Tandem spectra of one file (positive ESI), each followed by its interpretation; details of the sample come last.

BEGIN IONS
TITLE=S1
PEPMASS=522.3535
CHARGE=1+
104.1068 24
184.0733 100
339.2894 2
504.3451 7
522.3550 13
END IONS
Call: LPC 18:1, C26H52NO7P, [M+H]+; lysophosphatidylcholine by its class-specific fragments. Observed at 19.6 min.
Peak assignments: 104.1068 = C5H14NO+ | 184.0733 = C5H15NO4P+ | 504.3451 = C26H51NO6P+ (loss of H2O) | 522.3550 = C26H53NO7P+ (precursor)

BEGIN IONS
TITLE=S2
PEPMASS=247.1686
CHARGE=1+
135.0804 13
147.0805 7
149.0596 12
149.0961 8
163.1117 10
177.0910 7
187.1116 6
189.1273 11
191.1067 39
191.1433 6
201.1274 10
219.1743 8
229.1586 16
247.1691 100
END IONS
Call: The ion is C16H23O2+. Confidence 1.00. Observed at 9.8 min.
Peak assignments: 135.0804 = C9H11O+ (loss of C7H12O) | 147.0805 = C10H11O+ (loss of C6H12O) | 149.0596 = C9H9O2+ (loss of C7H14) | 149.0961 = C10H13O+ (loss of C6H10O) | 163.1117 = C11H15O+ (loss of C5H8O) | 177.0910 = C11H13O2+ (loss of C5H10) | 187.1116 = C13H15O+ (loss of C3H8O) | 189.1273 = C13H17O+ (loss of C3H6O) | 191.1067 = C12H15O2+ (loss of C4H8) | 191.1433 = C13H19O+ (loss of C3H4O) | 201.1274 = C14H17O+ (loss of C2H6O) | 219.1743 = C15H23O+ (loss of CO) | 229.1586 = C16H21O+ (loss of H2O) | 247.1691 = C16H23O2+ (precursor)

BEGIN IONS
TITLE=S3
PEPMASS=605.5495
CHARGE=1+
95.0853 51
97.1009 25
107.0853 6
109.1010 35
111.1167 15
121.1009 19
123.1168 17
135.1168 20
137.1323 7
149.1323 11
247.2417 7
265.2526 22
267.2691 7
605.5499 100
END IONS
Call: The ion is C39H73O4+. Class: Glycerolipids. Confidence 0.96. Observed at 8.0 min.
Peak assignments: 95.0853 = C7H11+ | 97.1009 = C7H13+ | 107.0853 = C8H11+ | 109.1010 = C8H13+ | 111.1167 = C8H15+ | 121.1009 = C9H13+ | 123.1168 = C9H15+ | 135.1168 = C10H15+ | 137.1323 = C10H17+ | 149.1323 = C11H17+ | 247.2417 = C18H31+ | 265.2526 = C18H33O+ | 267.2691 = C18H35O+ | 605.5499 = C39H73O4+ (precursor)

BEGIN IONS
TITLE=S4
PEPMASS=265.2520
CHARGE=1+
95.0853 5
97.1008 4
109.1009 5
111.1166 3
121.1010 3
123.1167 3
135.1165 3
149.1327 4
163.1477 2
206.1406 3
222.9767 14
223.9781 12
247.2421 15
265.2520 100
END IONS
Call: The ion is C18H33O+. Class: Fatty Acyls. Confidence 1.00. Observed at 18.2 min.
Peak assignments: 95.0853 = C7H11+ (loss of C11H22O) | 97.1008 = C7H13+ (loss of C11H20O) | 109.1009 = C8H13+ (loss of C10H20O) | 111.1166 = C8H15+ (loss of C10H18O) | 121.1010 = C9H13+ (loss of C9H20O) | 123.1167 = C9H15+ (loss of C9H18O) | 135.1165 = C10H15+ (loss of C8H18O) | 149.1327 = C11H17+ (loss of C7H16O) | 163.1477 = C12H19+ (loss of C6H14O) | 247.2421 = C18H31+ (loss of H2O) | 265.2520 = C18H33O+ (precursor)

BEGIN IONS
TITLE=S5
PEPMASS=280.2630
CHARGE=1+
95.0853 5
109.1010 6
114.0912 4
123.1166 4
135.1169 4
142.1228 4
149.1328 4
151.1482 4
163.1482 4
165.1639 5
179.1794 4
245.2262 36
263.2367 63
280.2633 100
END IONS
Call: The ion is C18H34NO+. Class: Fatty Acyls. Confidence 1.00. Observed at 1.2 min.
Peak assignments: 95.0853 = C7H11+ (loss of C11H23NO) | 109.1010 = C8H13+ (loss of C10H21NO) | 114.0912 = C6H12NO+ (loss of C12H22) | 123.1166 = C9H15+ (loss of C9H19NO) | 135.1169 = C10H15+ (loss of C8H19NO) | 142.1228 = C8H16NO+ (loss of C10H18) | 149.1328 = C11H17+ (loss of C7H17NO) | 151.1482 = C11H19+ (loss of C7H15NO) | 163.1482 = C12H19+ (loss of C6H15NO) | 165.1639 = C12H21+ (loss of C6H13NO) | 179.1794 = C13H23+ (loss of C5H11NO) | 245.2262 = C18H29+ (loss of H2O + NH3) | 263.2367 = C18H31O+ (loss of NH3) | 280.2633 = C18H34NO+ (precursor)

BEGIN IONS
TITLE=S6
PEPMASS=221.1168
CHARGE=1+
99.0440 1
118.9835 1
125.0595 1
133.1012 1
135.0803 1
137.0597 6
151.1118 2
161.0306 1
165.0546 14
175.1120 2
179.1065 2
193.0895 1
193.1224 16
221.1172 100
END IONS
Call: The ion is C13H17O3+. Confidence 1.00. Observed at 10.6 min.
Peak assignments: 99.0440 = C5H7O2+ (loss of C8H10O) | 125.0595 = C7H9O2+ (loss of C6H8O) | 133.1012 = C10H13+ (loss of C3H4O3) | 135.0803 = C9H11O+ (loss of C4H6O2) | 137.0597 = C8H9O2+ (loss of C5H8O) | 151.1118 = C10H15O+ (loss of C3H2O2) | 165.0546 = C9H9O3+ (loss of C4H8) | 175.1120 = C12H15O+ (loss of CH2O2) | 179.1065 = C11H15O2+ (loss of C2H2O) | 193.1224 = C12H17O2+ (loss of CO) | 221.1172 = C13H17O3+ (precursor)

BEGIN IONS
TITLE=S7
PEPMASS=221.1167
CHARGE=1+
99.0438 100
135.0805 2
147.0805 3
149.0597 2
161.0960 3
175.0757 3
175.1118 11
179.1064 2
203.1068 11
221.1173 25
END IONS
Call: The ion is C13H17O3+. Confidence 1.00. Observed at 6.0 min.
Peak assignments: 99.0438 = C5H7O2+ (loss of C8H10O) | 175.1118 = C12H15O+ (loss of CH2O2) | 203.1068 = C13H15O2+ (loss of H2O) | 221.1173 = C13H17O3+ (precursor)

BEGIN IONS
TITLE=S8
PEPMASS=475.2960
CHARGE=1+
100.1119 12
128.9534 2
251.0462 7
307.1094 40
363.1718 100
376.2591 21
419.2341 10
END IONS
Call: Likely formula C28H43O4P ([M+H]+, ion C28H44O4P+). Class: Organic phosphoric acids and derivatives. Confidence 0.97. Observed at 16.0 min.
Peak assignments: 251.0462 = C12H12O4P+ | 307.1094 = C16H20O4P+ (loss of C12H24) | 363.1718 = C20H28O4P+ (loss of C8H16) | 419.2341 = C24H36O4P+ (loss of C4H8)
Structure candidates for C28H43O4P [M+H]+, most likely first: bis(2,4-ditert-butylphenyl) hydrogen phosphate, CC(C)(C)c1ccc(OP(=O)(O)Oc2ccc(C(C)(C)C)cc2C(C)(C)C)c(C(C)(C)C)c1, p=0.35 | none of these, p=0.65

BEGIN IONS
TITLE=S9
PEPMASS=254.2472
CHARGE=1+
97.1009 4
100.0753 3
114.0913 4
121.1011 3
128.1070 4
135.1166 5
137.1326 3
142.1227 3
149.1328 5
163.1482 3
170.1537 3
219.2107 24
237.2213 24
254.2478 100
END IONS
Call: Likely formula C16H31NO ([M+H]+, ion C16H32NO+). Class: Fatty Acyls. Confidence 0.91. Observed at 0.3 min.
Peak assignments: 97.1009 = C7H13+ (loss of C9H19NO) | 100.0753 = C5H10NO+ (loss of C11H22) | 114.0913 = C6H12NO+ (loss of C10H20) | 121.1011 = C9H13+ (loss of C7H19NO) | 128.1070 = C7H14NO+ (loss of C9H18) | 135.1166 = C10H15+ (loss of C6H17NO) | 137.1326 = C10H17+ (loss of C6H15NO) | 142.1227 = C8H16NO+ (loss of C8H16) | 170.1537 = C10H20NO+ (loss of C6H12) | 219.2107 = C16H27+ (loss of H2O + NH3) | 237.2213 = C16H29O+ (loss of NH3) | 254.2478 = C16H32NO+ (precursor)

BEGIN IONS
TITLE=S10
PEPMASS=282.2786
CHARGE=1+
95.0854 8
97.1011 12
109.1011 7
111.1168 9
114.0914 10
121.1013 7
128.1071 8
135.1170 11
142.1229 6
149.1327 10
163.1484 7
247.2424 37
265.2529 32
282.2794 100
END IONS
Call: Lipid FA 18:1 amide (C18H35NO, [M+H]+), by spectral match. The chain is known only by its carbons and double bonds. Class: fatty acid amide. Observed at 2.0 min.
Peak assignments: 95.0854 = C7H11+ (loss of C11H25NO) | 97.1011 = C7H13+ (loss of C11H23NO) | 109.1011 = C8H13+ (loss of C10H23NO) | 111.1168 = C8H15+ (loss of C10H21NO) | 114.0914 = C6H12NO+ (loss of C12H24) | 121.1013 = C9H13+ (loss of C9H23NO) | 128.1071 = C7H14NO+ (loss of C11H22) | 135.1170 = C10H15+ (loss of C8H21NO) | 142.1229 = C8H16NO+ (loss of C10H20) | 149.1327 = C11H17+ (loss of C7H19NO) | 247.2424 = C18H31+ (loss of H2O + NH3) | 265.2529 = C18H33O+ (loss of NH3) | 282.2794 = C18H36NO+ (precursor)

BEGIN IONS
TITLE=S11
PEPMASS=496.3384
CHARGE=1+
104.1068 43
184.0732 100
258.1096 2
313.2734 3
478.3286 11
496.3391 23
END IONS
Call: Fragments are those of a lysophosphatidylcholine. Mass fits LPC 16:0, C24H50NO7P, as [M+H]+. Observed at 19.8 min.
Peak assignments: 104.1068 = C5H14NO+ | 184.0732 = C5H15NO4P+ | 478.3286 = C24H49NO6P+ (loss of H2O) | 496.3391 = C24H51NO7P+ (precursor)

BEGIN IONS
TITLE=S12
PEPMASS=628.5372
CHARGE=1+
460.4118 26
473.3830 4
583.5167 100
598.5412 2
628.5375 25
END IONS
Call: No annotation. Observed at 20.0 min.

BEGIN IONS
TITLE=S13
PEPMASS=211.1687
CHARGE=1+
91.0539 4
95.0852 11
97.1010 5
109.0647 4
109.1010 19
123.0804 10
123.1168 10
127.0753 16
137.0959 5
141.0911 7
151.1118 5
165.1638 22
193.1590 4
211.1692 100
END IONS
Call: Likely formula C13H22O2 ([M+H]+, ion C13H23O2+). Confidence 0.98. Observed at 11.2 min.
Peak assignments: 91.0539 = C7H7+ (loss of C6H16O2) | 95.0852 = C7H11+ (loss of C6H12O2) | 97.1010 = C7H13+ (loss of C6H10O2) | 109.0647 = C7H9O+ (loss of C6H14O) | 109.1010 = C8H13+ (loss of C5H10O2) | 123.0804 = C8H11O+ (loss of C5H12O) | 123.1168 = C9H15+ (loss of C4H8O2) | 127.0753 = C7H11O2+ (loss of C6H12) | 137.0959 = C9H13O+ (loss of C4H10O) | 141.0911 = C8H13O2+ (loss of C5H10) | 151.1118 = C10H15O+ (loss of C3H8O) | 165.1638 = C12H21+ (loss of CH2O2) | 193.1590 = C13H21O+ (loss of H2O) | 211.1692 = C13H23O2+ (precursor)
Structure candidates for C13H22O2 [M+H]+, most likely first: 2-heptyl-3,4-dimethyl-2H-furan-5-one, CCCCCCCC1OC(=O)C(C)=C1C, p=0.17 | 5-methyl-3-(5-methylheptyl)furan-2(5H)-one, CCC(C)CCCCC1=CC(C)OC1=O, p=0.04 | 3-nonylideneoxolan-2-one, CCCCCCCCC=C1CCOC1=O, p=0.03 | none of these, p=0.76

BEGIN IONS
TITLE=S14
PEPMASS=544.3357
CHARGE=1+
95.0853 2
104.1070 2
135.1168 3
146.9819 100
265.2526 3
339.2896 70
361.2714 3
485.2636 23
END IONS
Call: Likely formula C26H52NO7P ([M+Na]+, ion C26H52NNaO7P+). Class: Glycerophospholipids. Confidence 0.99. Observed at 18.8 min.
Peak assignments: 146.9819 = C2H5NaO4P+ | 339.2896 = C21H39O3+ | 485.2636 = C23H43NaO7P+ (loss of C3H9N)

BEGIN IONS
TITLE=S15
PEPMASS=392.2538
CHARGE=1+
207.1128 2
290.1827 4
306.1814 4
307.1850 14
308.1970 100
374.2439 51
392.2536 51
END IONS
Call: Likely formula C21H33N3O4 ([M+H]+, ion C21H34N3O4+). Confidence 0.98. Observed at 11.7 min.
Peak assignments: 306.1814 = C16H24N3O3+ (loss of C5H10O) | 308.1970 = C16H26N3O3+ (loss of C5H8O) | 374.2439 = C21H32N3O3+ (loss of H2O) | 392.2536 = C21H34N3O4+ (precursor)
Structure candidates for C21H33N3O4 [M+H]+, most likely first: CC(C)(C)C(=O)Nc1cc(NC(=O)C(C)(C)C)c(O)c(NC(=O)C(C)(C)C)c1 (in silico), p=0.04 | CC(C)CC(=O)Nc1cc(NC(=O)CC(C)C)c(O)c(NC(=O)CC(C)C)c1 (in silico), p=0.04 | CCCCC(=O)Nc1cc(NC(=O)CCCC)c(O)c(NC(=O)CCCC)c1 (in silico), p=0.03 | none of these, p=0.89

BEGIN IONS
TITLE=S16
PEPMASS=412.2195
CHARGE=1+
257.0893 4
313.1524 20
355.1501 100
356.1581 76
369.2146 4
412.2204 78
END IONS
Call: No confident match or formula. Observed at 12.6 min.

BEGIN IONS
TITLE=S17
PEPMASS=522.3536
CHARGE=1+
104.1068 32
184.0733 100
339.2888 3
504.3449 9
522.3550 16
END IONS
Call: Fragments are those of a lysophosphatidylcholine. Mass fits LPC 18:1, C26H52NO7P, as [M+H]+. Observed at 20.6 min.
Peak assignments: 104.1068 = C5H14NO+ | 184.0733 = C5H15NO4P+ | 504.3449 = C26H51NO6P+ (loss of H2O) | 522.3550 = C26H53NO7P+ (precursor)

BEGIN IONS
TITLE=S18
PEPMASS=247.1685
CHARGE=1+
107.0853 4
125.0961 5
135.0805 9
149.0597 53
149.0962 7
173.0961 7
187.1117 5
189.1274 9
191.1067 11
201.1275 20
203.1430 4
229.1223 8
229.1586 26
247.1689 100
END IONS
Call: The ion is C16H23O2+. Confidence 1.00. Observed at 8.0 min.
Peak assignments: 107.0853 = C8H11+ (loss of C8H12O2) | 125.0961 = C8H13O+ (loss of C8H10O) | 135.0805 = C9H11O+ (loss of C7H12O) | 149.0597 = C9H9O2+ (loss of C7H14) | 149.0962 = C10H13O+ (loss of C6H10O) | 173.0961 = C12H13O+ (loss of C4H10O) | 187.1117 = C13H15O+ (loss of C3H8O) | 189.1274 = C13H17O+ (loss of C3H6O) | 191.1067 = C12H15O2+ (loss of C4H8) | 201.1275 = C14H17O+ (loss of C2H6O) | 203.1430 = C14H19O+ (loss of C2H4O) | 229.1586 = C16H21O+ (loss of H2O) | 247.1689 = C16H23O2+ (precursor)

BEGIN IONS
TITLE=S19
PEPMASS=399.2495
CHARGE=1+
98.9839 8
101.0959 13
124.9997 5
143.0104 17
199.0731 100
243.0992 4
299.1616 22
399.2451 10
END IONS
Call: C18H39O7P, seen as [M+H]+. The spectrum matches Tri(butoxyethyl)phosphate, CCCCOCCOP(=O)(OCCOCCCC)OCCOCCCC (MSI level 2). Class: Organic acids and derivatives > Organic phosphoric acids and derivatives. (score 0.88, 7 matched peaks). Observed at 13.6 min.
Peak assignments: 98.9839 = H4O4P+ | 101.0959 = C6H13O+ (*CCOCCCC) | 124.9997 = C2H6O4P+ | 143.0104 = C2H8O5P+ | 199.0731 = C6H16O5P+ | 243.0992 = C8H20O6P+ (loss of C10H20O) | 299.1616 = C12H28O6P+ (*OP(=O)(OCCOCCCC)OCCOCCCC)

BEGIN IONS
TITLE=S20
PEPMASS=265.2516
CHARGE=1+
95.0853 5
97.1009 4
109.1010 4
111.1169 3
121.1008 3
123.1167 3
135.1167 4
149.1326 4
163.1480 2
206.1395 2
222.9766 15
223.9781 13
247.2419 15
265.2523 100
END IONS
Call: The ion is C18H33O+. Confidence 1.00. Observed at 19.3 min.
Peak assignments: 95.0853 = C7H11+ (loss of C11H22O) | 97.1009 = C7H13+ (loss of C11H20O) | 109.1010 = C8H13+ (loss of C10H20O) | 111.1169 = C8H15+ (loss of C10H18O) | 121.1008 = C9H13+ (loss of C9H20O) | 123.1167 = C9H15+ (loss of C9H18O) | 135.1167 = C10H15+ (loss of C8H18O) | 149.1326 = C11H17+ (loss of C7H16O) | 163.1480 = C12H19+ (loss of C6H14O) | 247.2419 = C18H31+ (loss of H2O) | 265.2523 = C18H33O+ (precursor)

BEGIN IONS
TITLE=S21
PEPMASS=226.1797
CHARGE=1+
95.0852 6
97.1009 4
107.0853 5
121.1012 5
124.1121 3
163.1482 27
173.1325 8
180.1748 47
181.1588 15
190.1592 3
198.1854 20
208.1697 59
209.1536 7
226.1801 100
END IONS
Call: The ion is C13H24NO2+. Confidence 0.99. Observed at 4.3 min.
Peak assignments: 95.0852 = C7H11+ (loss of C6H13NO2) | 97.1009 = C7H13+ (loss of C6H11NO2) | 107.0853 = C8H11+ (loss of C5H13NO2) | 121.1012 = C9H13+ (loss of C4H11NO2) | 124.1121 = C8H14N+ (loss of C5H10O2) | 163.1482 = C12H19+ (loss of CH5NO2) | 173.1325 = C13H17+ (loss of 2 H2O + NH3) | 180.1748 = C12H22N+ (loss of CH2O2) | 181.1588 = C12H21O+ (loss of CH3NO) | 190.1592 = C13H20N+ (loss of 2 H2O) | 198.1854 = C12H24NO+ (loss of CO) | 208.1697 = C13H22NO+ (loss of H2O) | 209.1536 = C13H21O2+ (loss of NH3) | 226.1801 = C13H24NO2+ (precursor)

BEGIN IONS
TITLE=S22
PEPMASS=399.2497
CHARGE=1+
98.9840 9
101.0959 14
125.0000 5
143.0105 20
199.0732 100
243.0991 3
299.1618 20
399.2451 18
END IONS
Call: [M+H]+ of Tri(butoxyethyl)phosphate (C18H39O7P); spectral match. C(CC)COCCOP(=O)(OCCOCCCC)OCCOCCCC. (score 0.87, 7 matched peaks). Observed at 12.5 min.
Peak assignments: 98.9840 = H4O4P+ | 101.0959 = C6H13O+ (*CCOCCCC) | 125.0000 = C2H6O4P+ | 143.0105 = C2H8O5P+ | 199.0732 = C6H16O5P+ | 243.0991 = C8H20O6P+ (loss of C10H20O) | 299.1618 = C12H28O6P+ (*OP(=O)(OCCOCCCC)OCCOCCCC)

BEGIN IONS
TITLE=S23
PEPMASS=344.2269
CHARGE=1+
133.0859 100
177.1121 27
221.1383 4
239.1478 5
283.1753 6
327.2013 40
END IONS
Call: heptaethylene glycol, OCCOCCOCCOCCOCCOCCOCCO; C14H30O8, [M+NH4]+. No standard was run. Class: Organooxygen compounds. Confidence 0.99. Observed at 3.0 min.
Peak assignments: 133.0859 = C6H13O3+ (*CCOCCOCCO) | 177.1121 = C8H17O4+ (*CCOCCOCCOCCO) | 239.1478 = C10H23O6+ (*OCCOCCOCCOCCOCCO) | 283.1753 = C12H27O7+ (*OCCOCCOCCOCCOCCOCCO) | 327.2013 = C14H31O8+ (loss of NH3)
Structure candidates for C14H30O8 [M+NH4]+, most likely first: heptaethylene glycol, OCCOCCOCCOCCOCCOCCOCCO, p=0.99 | none of these, p=0.01

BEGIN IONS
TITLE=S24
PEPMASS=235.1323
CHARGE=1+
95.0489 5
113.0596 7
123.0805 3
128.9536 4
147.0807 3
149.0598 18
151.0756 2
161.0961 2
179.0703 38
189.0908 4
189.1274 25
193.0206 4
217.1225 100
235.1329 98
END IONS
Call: Likely formula C14H18O3 ([M+H]+, ion C14H19O3+). Confidence 0.98. Observed at 8.6 min.
Peak assignments: 95.0489 = C6H7O+ (loss of C8H12O2) | 113.0596 = C6H9O2+ (loss of C8H10O) | 149.0598 = C9H9O2+ (loss of C5H10O) | 179.0703 = C10H11O3+ (loss of C4H8) | 189.0908 = C12H13O2+ (loss of C2H6O) | 189.1274 = C13H17O+ (loss of CH2O2) | 217.1225 = C14H17O2+ (loss of H2O) | 235.1329 = C14H19O3+ (precursor)
Structure candidates for C14H18O3 [M+H]+, most likely first: CCOc1ccc(C2(C(=O)O)CC2(C)C)cc1, p=0.06 | 3-(4-ethoxyphenyl)-4-methylpent-2-enoic acid, CCOc1ccc(C(=CC(=O)O)C(C)C)cc1, p=0.04 | none of these, p=0.90

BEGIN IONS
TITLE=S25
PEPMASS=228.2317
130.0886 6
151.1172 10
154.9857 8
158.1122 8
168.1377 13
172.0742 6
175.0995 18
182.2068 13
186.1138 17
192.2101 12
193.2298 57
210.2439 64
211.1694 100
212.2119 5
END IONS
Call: Unassigned. Observed at 21.0 min.

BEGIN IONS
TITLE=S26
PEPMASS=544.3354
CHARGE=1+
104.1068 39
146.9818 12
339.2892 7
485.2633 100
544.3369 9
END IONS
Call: [M+Na]+ of LPC 18:1, C26H52NO7P; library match, given at the level the spectrum supports. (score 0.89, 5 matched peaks). Observed at 19.8 min.
Peak assignments: 104.1068 = C5H14NO+ | 146.9818 = C2H5NaO4P+ | 339.2892 = C21H39O3+ | 485.2633 = C23H43NaO7P+ (loss of C3H9N) | 544.3369 = C26H52NNaO7P+ (precursor)

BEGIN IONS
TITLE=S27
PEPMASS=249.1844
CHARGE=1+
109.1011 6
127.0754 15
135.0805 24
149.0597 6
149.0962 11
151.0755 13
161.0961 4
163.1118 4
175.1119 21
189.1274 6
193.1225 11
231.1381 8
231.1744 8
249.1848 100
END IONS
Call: The ion is C16H25O2+. Confidence 1.00. Observed at 8.7 min.
Peak assignments: 109.1011 = C8H13+ (loss of C8H12O2) | 127.0754 = C7H11O2+ (loss of C9H14) | 135.0805 = C9H11O+ (loss of C7H14O) | 149.0597 = C9H9O2+ (loss of C7H16) | 149.0962 = C10H13O+ (loss of C6H12O) | 151.0755 = C9H11O2+ (loss of C7H14) | 161.0961 = C11H13O+ (loss of C5H12O) | 163.1118 = C11H15O+ (loss of C5H10O) | 175.1119 = C12H15O+ (loss of C4H10O) | 189.1274 = C13H17O+ (loss of C3H8O) | 193.1225 = C12H17O2+ (loss of C4H8) | 231.1744 = C16H23O+ (loss of H2O) | 249.1848 = C16H25O2+ (precursor)

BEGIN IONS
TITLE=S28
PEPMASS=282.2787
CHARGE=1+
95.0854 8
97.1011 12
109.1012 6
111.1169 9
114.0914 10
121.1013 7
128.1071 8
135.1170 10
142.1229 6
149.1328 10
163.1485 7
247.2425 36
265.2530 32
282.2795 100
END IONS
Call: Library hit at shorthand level: FA 18:1 amide | C18H35NO | [M+H]+. Belongs to fatty acid amide. Observed at 1.0 min.
Peak assignments: 95.0854 = C7H11+ (loss of C11H25NO) | 97.1011 = C7H13+ (loss of C11H23NO) | 109.1012 = C8H13+ (loss of C10H23NO) | 111.1169 = C8H15+ (loss of C10H21NO) | 114.0914 = C6H12NO+ (loss of C12H24) | 121.1013 = C9H13+ (loss of C9H23NO) | 128.1071 = C7H14NO+ (loss of C11H22) | 135.1170 = C10H15+ (loss of C8H21NO) | 142.1229 = C8H16NO+ (loss of C10H20) | 149.1328 = C11H17+ (loss of C7H19NO) | 247.2425 = C18H31+ (loss of H2O + NH3) | 265.2530 = C18H33O+ (loss of NH3) | 282.2795 = C18H36NO+ (precursor)

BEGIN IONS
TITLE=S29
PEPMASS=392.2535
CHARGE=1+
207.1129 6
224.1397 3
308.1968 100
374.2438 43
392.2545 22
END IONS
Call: Likely formula C21H33N3O4 ([M+H]+, ion C21H34N3O4+). Class: Benzene and substituted derivatives. Confidence 0.99. Observed at 10.6 min.
Peak assignments: 207.1129 = C11H15N2O2+ (loss of C10H19NO2) | 308.1968 = C16H26N3O3+ (loss of C5H8O) | 374.2438 = C21H32N3O3+ (loss of H2O) | 392.2545 = C21H34N3O4+ (precursor)
Structure candidates for C21H33N3O4 [M+H]+, most likely first: CC(C)(C)C(=O)Nc1cc(NC(=O)C(C)(C)C)c(O)c(NC(=O)C(C)(C)C)c1 (in silico), p=0.04 | CC(C)CC(=O)Nc1cc(NC(=O)CC(C)C)c(O)c(NC(=O)CC(C)C)c1 (in silico), p=0.04 | CCCCC(=O)Nc1cc(NC(=O)CCCC)c(O)c(NC(=O)CCCC)c1 (in silico), p=0.03 | none of these, p=0.89

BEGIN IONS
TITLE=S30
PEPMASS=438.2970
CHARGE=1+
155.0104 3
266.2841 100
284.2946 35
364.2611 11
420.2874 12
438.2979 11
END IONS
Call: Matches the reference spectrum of LPE O-16:1: C21H44NO6P, ion [M+H]+. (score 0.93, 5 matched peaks). Observed at 21.4 min.
Peak assignments: 155.0104 = C3H8O5P+ | 266.2841 = C18H36N+ (loss of C3H9O6P) | 284.2946 = C18H38NO+ (loss of C3H7O5P) | 364.2611 = C18H39NO4P+ (loss of C3H6O2) | 420.2874 = C21H43NO5P+ (loss of H2O) | 438.2979 = C21H45NO6P+ (precursor)

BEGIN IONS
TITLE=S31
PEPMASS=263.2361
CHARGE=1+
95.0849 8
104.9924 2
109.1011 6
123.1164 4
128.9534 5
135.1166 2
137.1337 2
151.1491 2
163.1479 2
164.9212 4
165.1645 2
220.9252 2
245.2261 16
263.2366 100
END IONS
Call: The ion is C18H31O+. Confidence 1.00. Observed at 0.5 min.
Peak assignments: 95.0849 = C7H11+ (loss of C11H20O) | 109.1011 = C8H13+ (loss of C10H18O) | 123.1164 = C9H15+ (loss of C9H16O) | 135.1166 = C10H15+ (loss of C8H16O) | 151.1491 = C11H19+ (loss of C7H12O) | 163.1479 = C12H19+ (loss of C6H12O) | 165.1645 = C12H21+ (loss of C6H10O) | 245.2261 = C18H29+ (loss of H2O) | 263.2366 = C18H31O+ (precursor)

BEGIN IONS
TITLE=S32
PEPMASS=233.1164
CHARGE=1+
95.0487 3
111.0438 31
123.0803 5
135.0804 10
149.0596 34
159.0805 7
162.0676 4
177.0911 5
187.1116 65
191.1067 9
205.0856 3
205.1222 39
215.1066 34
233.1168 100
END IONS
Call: The ion is C14H17O3+. Confidence 0.99. Observed at 5.5 min.
Peak assignments: 95.0487 = C6H7O+ (loss of C8H10O2) | 111.0438 = C6H7O2+ (loss of C8H10O) | 123.0803 = C8H11O+ (loss of C6H6O2) | 135.0804 = C9H11O+ (loss of C5H6O2) | 149.0596 = C9H9O2+ (loss of C5H8O) | 159.0805 = C11H11O+ (loss of C3H6O2) | 177.0911 = C11H13O2+ (loss of C3H4O) | 187.1116 = C13H15O+ (loss of CH2O2) | 191.1067 = C12H15O2+ (loss of C2H2O) | 205.0856 = C12H13O3+ (loss of C2H4) | 205.1222 = C13H17O2+ (loss of CO) | 215.1066 = C14H15O2+ (loss of H2O) | 233.1168 = C14H17O3+ (precursor)

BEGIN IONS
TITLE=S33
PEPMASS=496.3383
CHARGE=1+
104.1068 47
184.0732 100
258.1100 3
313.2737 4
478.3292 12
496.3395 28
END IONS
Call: Level 3: LPC 16:0 | C24H50NO7P | [M+H]+. Observed at 18.7 min.
Peak assignments: 104.1068 = C5H14NO+ | 184.0732 = C5H15NO4P+ | 478.3292 = C24H49NO6P+ (loss of H2O) | 496.3395 = C24H51NO7P+ (precursor)

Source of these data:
Organism or sample type: Homo sapiens
Instrument: LTQ Orbitrap Velos
Sample metadata: time: 0 hours; treatment: MERS-CoV expressing RFP infection; method: lipidomics, positive mode; material: Calu-3 2B4 cells
Title: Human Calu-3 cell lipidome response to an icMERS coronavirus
